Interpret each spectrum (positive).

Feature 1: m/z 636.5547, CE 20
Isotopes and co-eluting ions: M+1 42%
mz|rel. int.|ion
339.2897|1000|C21H39O3+
337.2729|500|C21H37O3+
340.2939|292|
601.5222|281|C39H69O4+ (loss of H2O + NH3)
338.2874|113|
602.5231|109|
121.1023|93|C9H13+
135.1169|93|C10H15+
265.2594|90|
109.1007|68|C8H13+
-> Head-group and chain ions give diacylglycerol: DG 18:1_18:2, C39H70O5, [M+NH4]+. Elutes at 307 s.

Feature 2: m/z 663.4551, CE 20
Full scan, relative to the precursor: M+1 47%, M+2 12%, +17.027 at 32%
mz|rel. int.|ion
495.2664|1000|C30H40O4P+
439.1966|776|
551.3286|442|C34H48O4P+
607.3953|401|C38H56O4P+ (loss of C4H8)
496.2719|356|
383.1298|223|
608.3907|208|
552.3311|167|
663.4566|140|C42H64O4P+ precursor
440.2105|132|C26H33O4P+•
-> Neutral formula C42H63O4P ([M+H]+); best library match Tris(2,4-di-tert-butylphenyl)phosphate, SMILES CC(C)(C)c1ccc(OP(=O)(Oc2ccc(C(C)(C)C)cc2C(C)(C)C)Oc2ccc(C(C)(C)C)cc2C(C)(C)C)c(C(C)(C)C)c1. (Organic phosphoric acids and derivatives). Elutes at 305 s.

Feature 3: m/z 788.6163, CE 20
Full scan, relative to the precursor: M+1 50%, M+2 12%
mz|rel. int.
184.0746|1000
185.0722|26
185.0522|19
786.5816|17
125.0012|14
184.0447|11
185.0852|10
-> Level 3: PC 36:1 | C44H86NO8P | [M+H]+. Elutes at 306 s.

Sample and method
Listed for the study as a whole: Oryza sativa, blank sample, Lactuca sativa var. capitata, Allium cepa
MS platform: Waters Xevo G2 Q-Tof
Run details: organism: Cichorium intybus; tissue: leaf, stem; growth med: soil (promix and vermiculite); cultivar: Trevino
Project: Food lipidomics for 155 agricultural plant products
